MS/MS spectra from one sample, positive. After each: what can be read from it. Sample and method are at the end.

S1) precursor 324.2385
m=81.0700 i=0.08 (C6H9+),
m=83.0858 i=0.11 (C6H11+),
m=89.0599 i=0.24 (C4H9O2+),
m=95.0857 i=0.05 (C7H11+),
m=97.1013 i=0.22 (C7H13+),
m=99.0442 i=1.00 (C5H7O2+),
m=101.0599 i=0.43 (C5H9O2+),
m=107.0855 i=0.10 (C8H11+),
m=115.0756 i=0.09 (C6H11O2+),
m=117.0547 i=0.33 (C5H9O3+),
m=125.0963 i=0.38 (C8H13O+ (C7H21NO5 lost)),
m=129.0911 i=0.16 (C7H13O2+ (C8H21NO4 lost)),
m=131.0705 i=0.05 (C6H11O3+ (C9H23NO3 lost)),
m=133.0860 i=0.12 (C6H13O3+ (C9H21NO3 lost)),
m=151.0968 i=0.10 (C6H15O4+ (C9H19NO2 lost)),
m=153.0546 i=0.05 (C8H9O3+ (C7H25NO3 lost)),
m=157.1224 i=0.05 (C9H17O2+ (C6H17NO4 lost)),
m=169.1225 i=0.31 (C10H17O2+ (C5H17NO4 lost)),
m=187.1331 i=0.08,
m=229.0871 i=0.07,
m=261.1488 i=0.07,
m=265.1449 i=0.06,
m=275.1855 i=0.42 (C14H27O5+ (CH7NO lost)),
m=289.1437 i=0.10,
m=289.1800 i=0.08,
m=292.1563 i=0.07,
m=306.1743 i=0.08,
m=307.1544 i=0.15
Call: Likely formula C15H30O6 ([M+NH4]+, ion C15H34NO6+). Observed at 7.1 min.
Possible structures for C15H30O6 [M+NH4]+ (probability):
  ethyl 3-[2-[2-(2-butoxyethoxy)ethoxy]ethoxy]propanoate, CCCCOCCOCCOCCOCCC(=O)OCC (0.37)
  CCCCOC(=O)CCOCCOCCOCCOCC (in silico) (0.03)
  other (0.60)

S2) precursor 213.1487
m=79.0545 i=0.16 (C6H7+ (C6H14O3 lost)),
m=81.0701 i=0.21 (C6H9+ (C6H12O3 lost)),
m=91.0543 i=0.24 (C7H7+ (C5H14O3 lost)),
m=93.0700 i=0.42 (C7H9+ (C5H12O3 lost)),
m=95.0493 i=0.20 (C6H7O+ (C6H14O2 lost)),
m=95.0856 i=0.14 (C7H11+ (C5H10O3 lost)),
m=97.0649 i=0.30 (C6H9O+ (C6H12O2 lost)),
m=107.0856 i=0.40 (C8H11+ (C4H10O3 lost)),
m=109.1013 i=0.14 (C8H13+ (C4H8O3 lost)),
m=111.0805 i=0.42 (C7H11O+ (C5H10O2 lost)),
m=117.0699 i=0.15 (C9H9+ (C3H12O3 lost)),
m=119.0857 i=1.00 (C9H11+ (C3H10O3 lost)),
m=121.1013 i=0.21 (C9H13+ (C3H8O3 lost)),
m=123.0805 i=0.19 (C8H11O+ (C4H10O2 lost)),
m=125.0962 i=0.28 (C8H13O+ (C4H8O2 lost)),
m=133.1013 i=0.28 (C10H13+ (C2H8O3 lost)),
m=135.0806 i=0.24 (C9H11O+ (C3H10O2 lost)),
m=135.1169 i=0.65 (C10H15+ (C2H6O3 lost)),
m=137.0962 i=0.28 (C9H13O+ (C3H8O2 lost)),
m=149.1327 i=0.34 (C11H17+ (CH2O2 + H2O lost)),
m=153.0912 i=0.48 (C9H13O2+ (C3H8O lost)),
m=153.1275 i=0.24 (C10H17O+ (C2H4O2 lost)),
m=155.0704 i=0.16 (C8H11O3+ (C4H10 lost)),
m=159.1170 i=0.43 (C12H15+ (3 H2O lost)),
m=177.1276 i=0.89 (C12H17O+ (2 H2O lost)),
m=181.0861 i=0.16,
m=195.1381 i=0.81 (C12H19O2+ (H2O lost)),
m=213.1479 i=0.17 (C12H21O3+ (precursor))
Call: Likely formula C12H20O3 ([M+H]+, ion C12H21O3+). Observed at 7.2 min.

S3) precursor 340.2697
m=83.0858 i=0.23 (C6H11+),
m=87.0442 i=0.09 (C4H7O2+),
m=87.0806 i=0.12 (C5H11O+),
m=89.0599 i=1.00 (C4H9O2+),
m=101.0962 i=0.86 (C6H13O+),
m=103.0755 i=0.13 (C5H11O2+),
m=107.0857 i=0.06 (C8H11+),
m=117.0549 i=0.07 (C5H9O3+),
m=117.0911 i=0.07 (C6H13O2+),
m=122.0271 i=0.34,
m=133.0860 i=0.39 (C6H13O3+),
m=142.1226 i=0.06,
m=145.1225 i=0.35 (C8H17O2+ (C8H21NO4 lost)),
m=159.1381 i=0.16 (C9H19O2+ (C7H19NO4 lost)),
m=175.1333 i=0.07 (C9H19O3+ (C7H19NO3 lost)),
m=189.1487 i=0.55,
m=191.1280 i=0.07,
m=219.1747 i=0.31,
m=245.1174 i=0.07,
m=247.1904 i=0.06 (C13H27O4+ (C3H11NO2 lost)),
m=251.1467 i=0.34,
m=277.1432 i=0.06,
m=291.1234 i=0.06,
m=305.1380 i=0.14,
m=305.1747 i=0.10,
m=323.1487 i=0.10,
m=323.1844 i=0.06,
m=323.2432 i=0.30 (C16H35O6+ (NH3 lost))
Call: Likely formula C16H34O6 ([M+NH4]+, ion C16H38NO6+). Class: Organooxygen compounds. Observed at 7.2 min.

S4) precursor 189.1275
m=91.0542 i=0.02,
m=93.0701 i=0.01,
m=105.0700 i=0.04 (C8H9+ (C5H8O lost)),
m=107.0856 i=0.01,
m=117.0699 i=0.02,
m=119.0856 i=0.08 (C9H11+ (C4H6O lost)),
m=128.0621 i=0.01,
m=129.0699 i=0.01,
m=130.0778 i=0.01,
m=131.0856 i=0.02,
m=133.0649 i=0.02,
m=133.1012 i=0.03 (C10H13+ (C3H4O lost)),
m=141.0697 i=0.02,
m=143.0856 i=0.04 (C11H11+ (C2H6O lost)),
m=144.0933 i=0.01,
m=145.1013 i=0.16 (C11H13+ (C2H4O lost)),
m=146.1089 i=0.01,
m=147.0805 i=0.04 (C10H11O+ (C3H6 lost)),
m=147.1169 i=0.11 (C11H15+ (C2H2O lost)),
m=155.0856 i=0.01,
m=156.0935 i=0.25 (C12H12+•),
m=159.0809 i=0.01,
m=159.1169 i=0.13 (C12H15+ (CH2O lost)),
m=161.0962 i=0.02,
m=161.1327 i=0.01,
m=171.1169 i=0.63 (C13H15+ (H2O lost)),
m=174.1040 i=0.05,
m=189.1274 i=1.00 (C13H17O+ (precursor))
Call: Composition C13H17O+; not identified further. Observed at 7.2 min.

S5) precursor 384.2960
m=83.0858 i=0.06 (C6H11+),
m=87.0442 i=0.05 (C4H7O2+),
m=89.0599 i=1.00 (C4H9O2+),
m=101.0962 i=0.25 (C6H13O+),
m=103.0755 i=0.03,
m=107.0706 i=0.02,
m=115.0756 i=0.02,
m=117.0548 i=0.03,
m=117.0911 i=0.12 (C6H13O2+),
m=129.0912 i=0.02,
m=131.0705 i=0.04 (C6H11O3+),
m=131.1069 i=0.15 (C7H15O2+),
m=133.0859 i=0.04,
m=145.1225 i=0.55 (C8H17O2+),
m=147.1016 i=0.04 (C7H15O3+),
m=175.1331 i=0.06 (C9H19O3+),
m=189.1487 i=0.16 (C10H21O3+ (C8H21NO4 lost)),
m=203.1642 i=0.06 (C11H23O3+ (C7H19NO4 lost)),
m=289.1435 i=0.02,
m=303.1586 i=0.03,
m=317.1383 i=0.02,
m=321.1697 i=0.03,
m=331.1537 i=0.03,
m=335.1486 i=0.03,
m=349.1641 i=0.05,
m=349.2014 i=0.03,
m=367.1742 i=0.03,
m=367.2693 i=0.12 (C18H39O7+ (NH3 lost))
Call: Likely formula C18H38O7 ([M+NH4]+, ion C18H42NO7+). Class: Organooxygen compounds. Observed at 7.2 min.

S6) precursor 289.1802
m=85.0650 i=0.12 (C5H9O+),
m=97.0650 i=0.09 (C6H9O+ (C12H16O2 lost)),
m=107.0856 i=0.09 (C8H11+ (C10H14O3 lost)),
m=135.0805 i=0.11 (C9H11O+ (C9H14O2 lost)),
m=145.1014 i=0.10 (C11H13+ (C7H12O3 lost)),
m=147.0806 i=0.10 (C10H11O+ (C8H14O2 lost)),
m=159.1171 i=0.10 (C12H15+ (C6H10O3 lost)),
m=161.0962 i=0.09 (C11H13O+ (C7H12O2 lost)),
m=163.1121 i=0.09 (C11H15O+ (C7H10O2 lost)),
m=171.1171 i=0.13 (C13H15+ (C5H10O3 lost)),
m=173.0963 i=0.12 (C12H13O+ (C6H12O2 lost)),
m=175.0757 i=0.11 (C11H11O2+ (C7H14O lost)),
m=185.1326 i=0.13 (C14H17+ (C4H8O3 lost)),
m=187.1120 i=0.17 (C13H15O+ (C5H10O2 lost)),
m=189.1277 i=0.14 (C13H17O+ (C5H8O2 lost)),
m=201.1274 i=0.12 (C14H17O+ (C4H8O2 lost)),
m=205.1226 i=0.16 (C13H17O2+ (C5H8O lost)),
m=213.1279 i=0.22 (C15H17O+ (C3H8O2 lost)),
m=219.1382 i=0.14 (C14H19O2+ (C4H6O lost)),
m=229.1231 i=0.11 (C15H17O2+ (C3H8O lost)),
m=229.1574 i=0.20,
m=231.1384 i=0.70 (C15H19O2+ (C3H6O lost)),
m=243.1388 i=0.09 (C16H19O2+ (C2H6O lost)),
m=243.1750 i=0.09 (C17H23O+ (CH2O2 lost)),
m=247.1714 i=0.09,
m=271.1343 i=0.10,
m=271.1696 i=0.43 (C18H23O2+ (H2O lost)),
m=289.1803 i=1.00 (C18H25O3+ (precursor))
Call: Composition C18H25O3+; not identified further. Observed at 7.2 min.

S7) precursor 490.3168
m=79.0546 i=0.02,
m=81.0339 i=0.02,
m=81.0701 i=0.03,
m=82.0655 i=0.02,
m=91.0544 i=0.02,
m=93.0701 i=0.06 (C7H9+),
m=95.0491 i=0.03,
m=95.0856 i=0.02,
m=105.0701 i=0.03,
m=107.0856 i=0.03,
m=109.0650 i=0.04 (C7H9O+),
m=110.0966 i=0.85 (C7H12N+),
m=119.0857 i=0.02,
m=121.0648 i=0.02,
m=121.1013 i=0.02,
m=123.0805 i=0.02,
m=133.1014 i=0.02,
m=135.0807 i=0.03,
m=149.0960 i=0.02,
m=150.1281 i=0.02,
m=151.0754 i=0.02,
m=273.2225 i=0.02,
m=416.3162 i=0.09 (C26H42NO3+ (C2H2O3 lost)),
m=444.3127 i=0.02,
m=454.2923 i=0.03,
m=462.3226 i=0.02,
m=472.3064 i=0.38 (C28H42NO5+ (H2O lost)),
m=490.3177 i=1.00 (C28H44NO6+ (precursor))
Call: Composition C28H44NO6+; not identified further. Observed at 7.3 min.

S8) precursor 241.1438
m=81.0701 i=0.13 (C6H9+ (C7H12O4 lost)),
m=93.0700 i=0.14 (C7H9+ (C6H12O4 lost)),
m=95.0492 i=0.10 (C6H7O+ (C7H14O3 lost)),
m=95.0857 i=0.21 (C7H11+ (C6H10O4 lost)),
m=107.0857 i=0.19 (C8H11+ (C5H10O4 lost)),
m=109.0650 i=0.47 (C7H9O+ (C6H12O3 lost)),
m=109.1013 i=0.11 (C8H13+ (C5H8O4 lost)),
m=111.0806 i=0.13 (C7H11O+ (C6H10O3 lost)),
m=121.1014 i=0.48 (C9H13+ (C4H8O4 lost)),
m=123.0806 i=1.00 (C8H11O+ (C5H10O3 lost)),
m=127.0755 i=0.19 (C7H11O2+ (C6H10O2 lost)),
m=135.1170 i=0.16 (C10H15+ (C3H6O4 lost)),
m=139.1119 i=0.15 (C9H15O+ (C4H6O3 lost)),
m=141.0911 i=0.13 (C8H13O2+ (C5H8O2 lost)),
m=145.1013 i=0.21 (C11H13+ (C2H8O4 lost)),
m=149.0963 i=0.42 (C10H13O+ (C3H8O3 lost)),
m=163.1120 i=0.36 (C11H15O+ (C2H6O3 lost)),
m=165.0914 i=0.12 (C10H13O2+ (C3H8O2 lost)),
m=173.0963 i=0.11 (C12H13O+ (CH8O3 lost)),
m=181.1227 i=0.31 (C11H17O2+ (C2H4O2 lost)),
m=183.1018 i=0.76 (C10H15O3+ (C3H6O lost)),
m=191.1068 i=0.24 (C12H15O2+ (CH6O2 lost)),
m=195.1382 i=0.14 (C12H19O2+ (CH2O2 lost)),
m=205.1225 i=0.11 (C13H17O2+ (2 H2O lost)),
m=209.1175 i=0.12 (C12H17O3+ (CH4O lost)),
m=223.1330 i=0.33 (C13H19O3+ (H2O lost)),
m=223.1679 i=0.10,
m=241.1429 i=0.18 (C13H21O4+ (precursor))
Call: Composition C13H21O4+; not identified further. Observed at 7.3 min.

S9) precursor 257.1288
m=119.0839 i=0.02,
m=133.1012 i=0.02,
m=165.0913 i=0.02,
m=169.0871 i=0.02,
m=179.1070 i=0.03 (C11H15O2+ (C4H2N2 lost)),
m=184.0762 i=0.02,
m=184.1122 i=0.08 (C13H14N+ (C2H3NO2 lost)),
m=186.1140 i=0.02,
m=197.0832 i=0.07 (C13H11NO+•),
m=200.0944 i=0.11 (C12H12N2O+•),
m=201.1028 i=0.04 (C12H13N2O+ (C3H4O lost)),
m=201.1390 i=0.08 (C13H17N2+ (C2O2 lost)),
m=207.1020 i=0.02,
m=211.0874 i=0.03 (C13H11N2O+ (C2H6O lost)),
m=212.1073 i=0.19 (C14H14NO+ (CH3NO lost)),
m=213.0662 i=0.06 (C12H9N2O2+ (C3H8 lost)),
m=213.1016 i=0.03 (C13H13N2O+ (C2H4O lost)),
m=214.1071 i=0.06,
m=224.0948 i=0.02,
m=227.0820 i=0.05 (C13H11N2O2+ (C2H6 lost)),
m=228.0892 i=0.40 (C13H12N2O2+•),
m=229.0983 i=0.34 (C13H13N2O2+ (C2H4 lost)),
m=229.1338 i=0.58 (C14H17N2O+ (CO lost)),
m=239.1192 i=0.05 (C15H15N2O+ (H2O lost)),
m=240.1025 i=0.07 (C15H14NO2+ (NH3 lost)),
m=241.0974 i=0.08 (C14H13N2O2+ (CH4 lost)),
m=242.1053 i=0.57 (C14H14N2O2+•),
m=257.1290 i=1.00 (C15H17N2O2+ (precursor))
Call: Composition C15H17N2O2+; not identified further. Observed at 7.3 min.

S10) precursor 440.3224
m=75.0443 i=0.01,
m=79.0544 i=0.01,
m=81.0702 i=0.01,
m=87.0442 i=0.01,
m=87.0806 i=0.02,
m=97.0649 i=0.20 (C6H9O+),
m=99.0805 i=0.02,
m=101.0963 i=0.02,
m=115.0756 i=1.00 (C6H11O2+),
m=117.0547 i=0.05 (C5H9O3+),
m=117.0911 i=0.16 (C6H13O2+),
m=133.0861 i=0.01,
m=165.0912 i=0.01,
m=173.1176 i=0.05 (C9H17O3+),
m=175.1332 i=0.07 (C9H19O3+),
m=191.1280 i=0.02,
m=231.1590 i=0.02,
m=233.1752 i=0.02,
m=271.1910 i=0.01,
m=345.1714 i=0.01,
m=405.1925 i=0.02
Call: Likely formula C21H42O8 ([M+NH4]+, ion C21H46NO8+). Class: Organooxygen compounds. Observed at 7.3 min.
Possible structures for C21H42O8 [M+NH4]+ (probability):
  CC(O)COC(C)COC(C)COC(C)COC(C)COC(C)COCC1CO1 (in silico) (0.13)
  other (0.87)

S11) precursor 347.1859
m=81.0702 i=0.12 (C6H9+),
m=95.0857 i=0.11 (C7H11+),
m=97.0649 i=0.11 (C6H9O+),
m=107.0857 i=0.11 (C8H11+),
m=109.0649 i=0.13 (C7H9O+),
m=115.0755 i=0.12 (C6H11O2+),
m=119.0856 i=0.13 (C9H11+),
m=121.1014 i=0.12 (C9H13+),
m=133.1013 i=0.11 (C10H13+),
m=135.0805 i=0.12 (C9H11O+),
m=145.1012 i=0.14 (C11H13+),
m=157.1013 i=0.13 (C12H13+ (C8H14O5 lost)),
m=159.1169 i=0.16 (C12H15+ (C8H12O5 lost)),
m=161.0962 i=0.12 (C11H13O+ (C9H14O4 lost)),
m=171.1170 i=0.14 (C13H15+ (C7H12O5 lost)),
m=199.1121 i=0.12 (C14H15O+ (C6H12O4 lost)),
m=227.1069 i=0.13 (C15H15O2+ (C5H12O3 lost)),
m=241.1592 i=0.11 (C17H21O+ (C3H6O4 lost)),
m=269.1540 i=0.23 (C18H21O2+ (C2H6O3 lost)),
m=273.1130 i=0.13 (C16H17O4+ (C4H10O lost)),
m=283.1695 i=0.23 (C19H23O2+ (CH2O2 + H2O lost)),
m=287.1648 i=0.12 (C18H23O3+ (C2H4O2 lost)),
m=301.1444 i=0.11 (C18H21O4+ (C2H6O lost)),
m=301.1802 i=0.20 (C19H25O3+ (CH2O2 lost)),
m=311.1645 i=0.21 (C20H23O3+ (2 H2O lost)),
m=329.1392 i=0.14,
m=329.1754 i=0.42 (C20H25O4+ (H2O lost)),
m=347.1857 i=1.00 (C20H27O5+ (precursor))
Call: Composition C20H27O5+; not identified further. Observed at 7.3 min.

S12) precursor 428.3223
m=83.0858 i=0.08 (C6H11+),
m=87.0443 i=0.09 (C4H7O2+),
m=87.0807 i=0.06 (C5H11O+),
m=89.0599 i=1.00 (C4H9O2+),
m=101.0599 i=0.05 (C5H9O2+),
m=101.0963 i=0.30 (C6H13O+),
m=103.0755 i=0.11 (C5H11O2+),
m=109.0651 i=0.06 (C7H9O+),
m=117.0548 i=0.98 (C5H9O3+),
m=117.0912 i=0.10 (C6H13O2+),
m=131.1068 i=0.06 (C7H15O2+),
m=133.0861 i=0.42 (C6H13O3+),
m=135.0807 i=0.06 (C9H11O+),
m=145.1226 i=0.31 (C8H17O2+),
m=159.1381 i=0.12 (C9H19O2+),
m=161.0812 i=0.08 (C7H13O4+),
m=177.1124 i=0.10 (C8H17O4+),
m=189.1488 i=0.16 (C10H21O3+),
m=315.1599 i=0.07,
m=333.1709 i=0.07,
m=343.1551 i=0.06,
m=347.1862 i=0.06,
m=361.1656 i=0.06,
m=375.1797 i=0.06,
m=379.1792 i=0.06,
m=393.1939 i=0.10,
m=411.2962 i=0.07 (C20H43O8+ (NH3 lost)),
m=428.3160 i=0.16
Call: Likely formula C20H42O8 ([M+NH4]+, ion C20H46NO8+). Class: Organooxygen compounds. Observed at 7.4 min.

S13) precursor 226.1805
m=79.0545 i=0.04 (C6H7+ (C7H17NO2 lost)),
m=81.0701 i=0.22 (C6H9+ (C7H15NO2 lost)),
m=83.0857 i=0.19 (C6H11+ (C7H13NO2 lost)),
m=93.0700 i=0.09 (C7H9+ (C6H15NO2 lost)),
m=95.0856 i=0.20 (C7H11+ (C6H13NO2 lost)),
m=97.0649 i=0.05 (C6H9O+ (C7H15NO lost)),
m=97.1013 i=0.13 (C7H13+ (C6H11NO2 lost)),
m=100.0758 i=0.05 (C5H10NO+ (C8H14O lost)),
m=107.0857 i=0.16 (C8H11+ (C5H13NO2 lost)),
m=109.1013 i=0.05 (C8H13+ (C5H11NO2 lost)),
m=110.0602 i=0.04,
m=110.0967 i=0.05 (C7H12N+ (C6H12O2 lost)),
m=111.0805 i=0.06 (C7H11O+ (C6H13NO lost)),
m=114.0916 i=0.04 (C6H12NO+ (C7H12O lost)),
m=121.1013 i=0.13 (C9H13+ (C4H11NO2 lost)),
m=124.1122 i=0.07 (C8H14N+ (C5H10O2 lost)),
m=125.0962 i=0.04 (C8H13O+ (C5H11NO lost)),
m=131.0856 i=0.04 (C10H11+ (C3H13NO2 lost)),
m=135.1169 i=0.04 (C10H15+ (C3H9NO2 lost)),
m=138.1279 i=0.06 (C9H16N+ (C4H8O2 lost)),
m=163.1483 i=0.27 (C12H19+ (CH5NO2 lost)),
m=166.1222 i=0.10,
m=173.1326 i=0.08 (C13H17+ (2 H2O + NH3 lost)),
m=180.1749 i=0.62 (C12H22N+ (CH2O2 lost)),
m=181.1588 i=0.10 (C12H21O+ (CH3NO lost)),
m=198.1855 i=0.09,
m=208.1697 i=0.15 (C13H22NO+ (H2O lost)),
m=226.1805 i=1.00 (C13H24NO2+ (precursor))
Call: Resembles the [M+H-H2O]+ spectrum of Brassylic acid (O=C(O)CCCCCCCCCCCC(=O)O, m/z 227.1642); the precursor differs by +HN -O. That gives C13H24NO2+. Probably O replaced by NH (such as acid to amide); the site is not known. The link is tentative. Observed at 7.4 min.

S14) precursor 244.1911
m=81.0701 i=0.09 (C6H9+ (C7H17NO3 lost)),
m=83.0857 i=0.08 (C6H11+ (C7H15NO3 lost)),
m=93.0700 i=0.03,
m=95.0856 i=0.07 (C7H11+ (C6H15NO3 lost)),
m=97.0649 i=0.02,
m=97.1013 i=0.05 (C7H13+ (C6H13NO3 lost)),
m=100.0758 i=0.02,
m=107.0856 i=0.06 (C8H11+ (C5H15NO3 lost)),
m=109.1013 i=0.02,
m=111.0806 i=0.03,
m=114.0915 i=0.02,
m=121.1013 i=0.06 (C9H13+ (C4H13NO3 lost)),
m=124.1123 i=0.03,
m=125.0962 i=0.02,
m=131.0857 i=0.02,
m=135.1168 i=0.01,
m=138.1277 i=0.02,
m=163.1483 i=0.14 (C12H19+ (CH7NO3 lost)),
m=173.1327 i=0.04 (C13H17+ (H9NO3 lost)),
m=180.1749 i=0.28 (C12H22N+ (CH2O2 + H2O lost)),
m=181.1588 i=0.06 (C12H21O+ (CH5NO2 lost)),
m=190.1589 i=0.02,
m=198.1854 i=0.06 (C12H24NO+ (CH2O2 lost)),
m=208.1697 i=0.05 (C13H22NO+ (2 H2O lost)),
m=209.1537 i=0.02,
m=226.1805 i=1.00 (C13H24NO2+ (H2O lost)),
m=226.2529 i=0.02,
m=227.1643 i=0.02
Call: Likely formula C13H25NO3 ([M+H]+, ion C13H26NO3+). Class: Fatty Acyls. Observed at 7.4 min.
Possible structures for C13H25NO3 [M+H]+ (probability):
  13-amino-13-oxotridecanoic acid, NC(=O)CCCCCCCCCCCC(=O)O (in silico) (0.21)
  other (0.79)

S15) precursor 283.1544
m=81.0701 i=0.36 (C6H9+),
m=89.0599 i=0.42 (C4H9O2+ (C11H14O3 lost)),
m=95.0856 i=0.37 (C7H11+ (C8H12O5 lost)),
m=107.0856 i=0.37 (C8H11+ (C7H12O5 lost)),
m=109.0650 i=0.68 (C7H9O+ (C8H14O4 lost)),
m=119.0857 i=0.37 (C9H11+ (C6H12O5 lost)),
m=121.1014 i=0.33 (C9H13+ (C6H10O5 lost)),
m=123.0805 i=0.78 (C8H11O+ (C7H12O4 lost)),
m=135.0807 i=0.34 (C9H11O+ (C6H12O4 lost)),
m=145.1014 i=0.46 (C11H13+ (C4H10O5 lost)),
m=149.0598 i=0.36 (C9H9O2+ (C6H14O3 lost)),
m=149.0963 i=0.34 (C10H13O+ (C5H10O4 lost)),
m=159.1171 i=0.39 (C12H15+ (C3H8O5 lost)),
m=163.0755 i=0.35 (C10H11O2+ (C5H12O3 lost)),
m=163.1121 i=0.51 (C11H15O+ (C4H8O4 lost)),
m=173.0963 i=0.35 (C12H13O+ (C3H10O4 lost)),
m=177.0912 i=0.36 (C11H13O2+ (C4H10O3 lost)),
m=187.1119 i=0.35 (C13H15O+ (C2H8O4 lost)),
m=191.0704 i=0.40,
m=191.1069 i=0.66 (C12H15O2+ (C3H8O3 lost)),
m=205.1225 i=0.79 (C13H17O2+ (C2H6O3 lost)),
m=209.0811 i=0.51 (C11H13O4+ (C4H10O lost)),
m=219.1014 i=0.39 (C13H15O3+ (C2H8O2 lost)),
m=223.1319 i=0.52,
m=227.0916 i=0.91 (C11H15O5+ (C4H8 lost)),
m=233.1176 i=0.47 (C14H17O3+ (CH6O2 lost)),
m=251.1283 i=0.53 (C14H19O4+ (CH4O lost)),
m=265.1441 i=1.00 (C15H21O4+ (H2O lost))
Call: Composition C15H23O5+; not identified further. Observed at 7.4 min.

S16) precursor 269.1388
m=81.0701 i=0.35 (C6H9+ (C8H12O5 lost)),
m=91.0544 i=0.28 (C7H7+ (C7H14O5 lost)),
m=93.0700 i=0.36 (C7H9+ (C7H12O5 lost)),
m=95.0856 i=0.38 (C7H11+ (C7H10O5 lost)),
m=107.0857 i=0.41 (C8H11+ (C6H10O5 lost)),
m=109.0650 i=0.25 (C7H9O+ (C7H12O4 lost)),
m=121.1013 i=0.41 (C9H13+ (C5H8O5 lost)),
m=123.0806 i=0.46 (C8H11O+ (C6H10O4 lost)),
m=131.0857 i=0.38 (C10H11+ (C4H10O5 lost)),
m=133.1014 i=0.25 (C10H13+ (C4H8O5 lost)),
m=135.0806 i=0.43 (C9H11O+ (C5H10O4 lost)),
m=145.1015 i=0.33 (C11H13+ (C3H8O5 lost)),
m=149.0963 i=0.57 (C10H13O+ (C4H8O4 lost)),
m=155.1068 i=0.41 (C9H15O2+ (C5H6O3 lost)),
m=159.0807 i=0.31 (C11H11O+ (C3H10O4 lost)),
m=159.1170 i=0.33 (C12H15+ (C2H6O5 lost)),
m=163.1120 i=0.26 (C11H15O+ (C3H6O4 lost)),
m=173.1328 i=0.32 (C13H17+ (CH4O5 lost)),
m=177.0913 i=1.00 (C11H13O2+ (C3H8O3 lost)),
m=191.1069 i=0.51 (C12H15O2+ (C2H6O3 lost)),
m=191.1433 i=0.28 (C13H19O+ (CH2O4 lost)),
m=195.1018 i=0.42 (C11H15O3+ (C3H6O2 lost)),
m=209.1168 i=0.40 (C12H17O3+ (C2H4O2 lost)),
m=219.1027 i=0.28 (C13H15O3+ (CH6O2 lost)),
m=219.1379 i=0.31,
m=233.1540 i=0.30,
m=237.1124 i=0.39 (C13H17O4+ (CH4O lost)),
m=251.1648 i=0.33
Call: Composition C14H21O5+; not identified further. Observed at 7.5 min.

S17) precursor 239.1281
m=81.0701 i=0.06 (C6H9+ (C7H10O4 lost)),
m=83.0857 i=0.16 (C6H11+ (C7H8O4 lost)),
m=89.0599 i=0.08 (C4H9O2+ (C9H10O2 lost)),
m=93.0700 i=0.07 (C7H9+ (C6H10O4 lost)),
m=95.0492 i=0.11 (C6H7O+ (C7H12O3 lost)),
m=95.0856 i=0.06 (C7H11+ (C6H8O4 lost)),
m=105.0336 i=1.00 (C7H5O+ (C6H14O3 lost)),
m=107.0856 i=0.11 (C8H11+ (C5H8O4 lost)),
m=109.1013 i=0.09 (C8H13+ (C5H6O4 lost)),
m=111.0805 i=0.09 (C7H11O+ (C6H8O3 lost)),
m=119.0857 i=0.09 (C9H11+ (C4H8O4 lost)),
m=125.0962 i=0.06 (C8H13O+ (C5H6O3 lost)),
m=133.1013 i=0.11 (C10H13+ (C3H6O4 lost)),
m=137.0963 i=0.06 (C9H13O+ (C4H6O3 lost)),
m=151.1120 i=0.08 (C10H15O+ (C3H4O3 lost)),
m=161.0963 i=0.12 (C11H13O+ (C2H6O3 lost)),
m=163.0756 i=0.86 (C10H11O2+ (C3H8O2 lost)),
m=179.0708 i=0.06 (C10H11O3+ (C3H8O lost)),
m=179.1068 i=0.19 (C11H15O2+ (C2H4O2 lost)),
m=181.0860 i=0.08 (C10H13O3+ (C3H6O lost)),
m=193.1226 i=0.07 (C12H17O2+ (CH2O2 lost)),
m=193.1589 i=0.06,
m=197.0809 i=0.06 (C10H13O4+ (C3H6 lost)),
m=197.1173 i=0.08 (C11H17O3+ (C2H2O lost)),
m=207.1018 i=0.07 (C12H15O3+ (CH4O lost)),
m=221.1178 i=0.07 (C13H17O3+ (H2O lost)),
m=221.1538 i=0.14,
m=239.1280 i=0.13 (C13H19O4+ (precursor))
Call: Likely formula C13H18O4 ([M+H]+, ion C13H19O4+). Class: Benzene and substituted derivatives. Observed at 7.5 min.

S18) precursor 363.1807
m=81.0701 i=0.28 (C6H9+),
m=93.0700 i=0.25 (C7H9+),
m=95.0857 i=0.30 (C7H11+),
m=105.0700 i=0.29 (C8H9+),
m=107.0856 i=0.28 (C8H11+),
m=109.0650 i=0.24 (C7H9O+),
m=109.1013 i=0.24 (C8H13+),
m=119.0857 i=0.26 (C9H11+),
m=121.1014 i=0.24 (C9H13+),
m=133.1013 i=0.26 (C10H13+),
m=135.0805 i=0.31 (C9H11O+),
m=145.1013 i=0.28 (C11H13+),
m=157.1013 i=0.30 (C12H13+),
m=159.1171 i=0.24 (C12H15+),
m=161.0964 i=0.24 (C11H13O+),
m=171.1171 i=0.29 (C13H15+ (C7H12O6 lost)),
m=225.1284 i=0.25 (C16H17O+ (C4H10O5 lost)),
m=239.1434 i=0.24 (C17H19O+ (C3H8O5 lost)),
m=257.1539 i=0.36 (C17H21O2+ (C3H6O4 lost)),
m=267.1382 i=0.24 (C18H19O2+ (C2H8O4 lost)),
m=271.1696 i=0.27 (C18H23O2+ (C2H4O4 lost)),
m=285.1493 i=0.33 (C18H21O3+ (C2H6O3 lost)),
m=299.1647 i=0.45 (C19H23O3+ (CH2O2 + H2O lost)),
m=303.1602 i=0.31 (C18H23O4+ (C2H4O2 lost)),
m=317.1754 i=0.38 (C19H25O4+ (CH2O2 lost)),
m=327.1595 i=0.35 (C20H23O4+ (2 H2O lost)),
m=345.1700 i=0.66 (C20H25O5+ (H2O lost)),
m=363.1799 i=1.00 (C20H27O6+ (precursor))
Call: Likely formula C20H26O6 ([M+H]+, ion C20H27O6+). Observed at 7.5 min.

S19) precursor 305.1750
m=81.0701 i=0.13 (C6H9+),
m=95.0856 i=0.12 (C7H11+),
m=107.0856 i=0.11 (C8H11+ (C10H14O4 lost)),
m=109.0649 i=0.15 (C7H9O+ (C11H16O3 lost)),
m=109.1013 i=0.11 (C8H13+ (C10H12O4 lost)),
m=119.0857 i=0.14 (C9H11+ (C9H14O4 lost)),
m=123.0806 i=0.12 (C8H11O+ (C10H14O3 lost)),
m=133.1012 i=0.13 (C10H13+ (C8H12O4 lost)),
m=151.0756 i=0.31 (C9H11O2+ (C9H14O2 lost)),
m=157.1014 i=0.13 (C12H13+ (C6H12O4 lost)),
m=159.1171 i=0.12 (C12H15+ (C6H10O4 lost)),
m=161.0963 i=0.13 (C11H13O+ (C7H12O3 lost)),
m=171.1169 i=0.14 (C13H15+ (C5H10O4 lost)),
m=185.0965 i=0.12 (C13H13O+ (C5H12O3 lost)),
m=185.1328 i=0.12 (C14H17+ (C4H8O4 lost)),
m=189.0912 i=0.14 (C12H13O2+ (C6H12O2 lost)),
m=189.1276 i=0.14 (C13H17O+ (C5H8O3 lost)),
m=203.1068 i=0.16 (C13H15O2+ (C5H10O2 lost)),
m=227.1432 i=0.14 (C16H19O+ (C2H6O3 lost)),
m=231.1017 i=0.15 (C14H15O3+ (C4H10O lost)),
m=241.1592 i=0.16 (C17H21O+ (CH2O2 + H2O lost)),
m=245.1167 i=0.12 (C15H17O3+ (C3H8O lost)),
m=245.1543 i=0.15 (C16H21O2+ (C2H4O2 lost)),
m=259.1699 i=0.22 (C17H23O2+ (CH2O2 lost)),
m=269.1542 i=0.14 (C18H21O2+ (2 H2O lost)),
m=287.1289 i=0.13,
m=287.1649 i=0.42 (C18H23O3+ (H2O lost)),
m=305.1751 i=1.00 (C18H25O4+ (precursor))
Call: Composition C18H25O4+; not identified further. Observed at 7.5 min.

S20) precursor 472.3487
m=85.0651 i=0.03,
m=87.0443 i=0.12 (C4H7O2+),
m=89.0599 i=1.00 (C4H9O2+),
m=95.0490 i=0.03,
m=101.0963 i=0.03,
m=103.0755 i=0.29 (C5H11O2+),
m=109.0650 i=0.04 (C7H9O+),
m=115.1119 i=0.28 (C7H15O+),
m=117.0912 i=0.08 (C6H13O2+),
m=119.0856 i=0.03,
m=121.1010 i=0.03,
m=129.0911 i=0.04,
m=129.1024 i=0.10,
m=131.0704 i=0.10 (C6H11O3+),
m=131.1069 i=0.07 (C7H15O2+),
m=133.0861 i=0.69 (C6H13O3+),
m=147.1018 i=0.05 (C7H15O3+),
m=159.1382 i=0.35 (C9H19O2+),
m=161.0970 i=0.03,
m=175.0980 i=0.03,
m=177.1124 i=0.31 (C8H17O4+),
m=203.1641 i=0.03,
m=221.1380 i=0.04 (C10H21O5+),
m=239.1494 i=0.03,
m=283.1754 i=0.06 (C12H27O7+ (C10H23NO2 lost)),
m=323.2049 i=0.04,
m=341.2167 i=0.10 (C15H33O8+ (C7H17NO lost)),
m=455.3218 i=0.08 (C22H47O9+ (NH3 lost))
Call: Likely formula C22H46O9 ([M+NH4]+, ion C22H50NO9+). Class: Organooxygen compounds. Observed at 7.5 min.

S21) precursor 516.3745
m=85.0651 i=0.03,
m=87.0442 i=0.17 (C4H7O2+),
m=89.0599 i=1.00 (C4H9O2+),
m=97.0651 i=0.04,
m=101.0598 i=0.03,
m=101.0962 i=0.03,
m=103.0755 i=0.28 (C5H11O2+),
m=109.0651 i=0.03,
m=115.0755 i=0.09 (C6H11O2+),
m=115.1119 i=0.22 (C7H15O+),
m=117.0911 i=0.11 (C6H13O2+),
m=131.0705 i=0.08 (C6H11O3+),
m=131.1070 i=0.03,
m=133.0861 i=0.78 (C6H13O3+),
m=147.1015 i=0.03,
m=159.1382 i=0.28 (C9H19O2+),
m=164.0710 i=0.05 (C9H10NO2+),
m=173.1180 i=0.03,
m=175.0969 i=0.04 (C8H15O4+),
m=177.1124 i=0.24 (C8H17O4+),
m=196.0971 i=0.03,
m=221.1386 i=0.06 (C10H21O5+),
m=283.1765 i=0.04,
m=327.2019 i=0.05 (C14H31O8+ (C10H23NO2 lost)),
m=367.2310 i=0.04,
m=385.2444 i=0.06 (C17H37O9+ (C7H17NO lost)),
m=447.3456 i=0.03,
m=516.3721 i=0.03 (C24H54NO10+ (precursor))
Call: Likely formula C24H50O10 ([M+NH4]+, ion C24H54NO10+). Class: Organooxygen compounds. Observed at 7.6 min.

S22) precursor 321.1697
m=81.0701 i=0.25 (C6H9+),
m=95.0857 i=0.29 (C7H11+),
m=105.0700 i=0.24 (C8H9+),
m=107.0857 i=0.32 (C8H11+),
m=109.0649 i=0.24 (C7H9O+),
m=117.0547 i=0.28 (C5H9O3+),
m=119.0856 i=0.29 (C9H11+),
m=131.0856 i=0.23 (C10H11+ (C8H14O5 lost)),
m=133.1013 i=0.26 (C10H13+ (C8H12O5 lost)),
m=145.1013 i=0.32 (C11H13+ (C7H12O5 lost)),
m=157.1013 i=0.24 (C12H13+ (C6H12O5 lost)),
m=159.1169 i=0.31 (C12H15+ (C6H10O5 lost)),
m=173.0963 i=0.25 (C12H13O+ (C6H12O4 lost)),
m=173.1327 i=0.23 (C13H17+ (C5H8O5 lost)),
m=175.1118 i=0.23 (C12H15O+ (C6H10O4 lost)),
m=187.1117 i=0.25 (C13H15O+ (C5H10O4 lost)),
m=215.1437 i=0.27 (C15H19O+ (C3H6O4 lost)),
m=229.1589 i=0.25 (C16H21O+ (C2H4O4 lost)),
m=243.1381 i=0.35 (C16H19O2+ (C2H6O3 lost)),
m=257.1541 i=0.39 (C17H21O2+ (CH2O2 + H2O lost)),
m=261.1488 i=0.33 (C16H21O3+ (C2H4O2 lost)),
m=275.1646 i=0.35 (C17H23O3+ (CH2O2 lost)),
m=285.1492 i=0.27 (C18H21O3+ (2 H2O lost)),
m=285.1852 i=0.23,
m=289.1479 i=0.23,
m=303.1596 i=0.72 (C18H23O4+ (H2O lost)),
m=303.1959 i=0.31,
m=321.1693 i=1.00 (C18H25O5+ (precursor))
Call: Likely formula C18H24O5 ([M+H]+, ion C18H25O5+). Observed at 7.6 min.

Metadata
Source given for the study: environmental samples
Instrument: Q Exactive
Study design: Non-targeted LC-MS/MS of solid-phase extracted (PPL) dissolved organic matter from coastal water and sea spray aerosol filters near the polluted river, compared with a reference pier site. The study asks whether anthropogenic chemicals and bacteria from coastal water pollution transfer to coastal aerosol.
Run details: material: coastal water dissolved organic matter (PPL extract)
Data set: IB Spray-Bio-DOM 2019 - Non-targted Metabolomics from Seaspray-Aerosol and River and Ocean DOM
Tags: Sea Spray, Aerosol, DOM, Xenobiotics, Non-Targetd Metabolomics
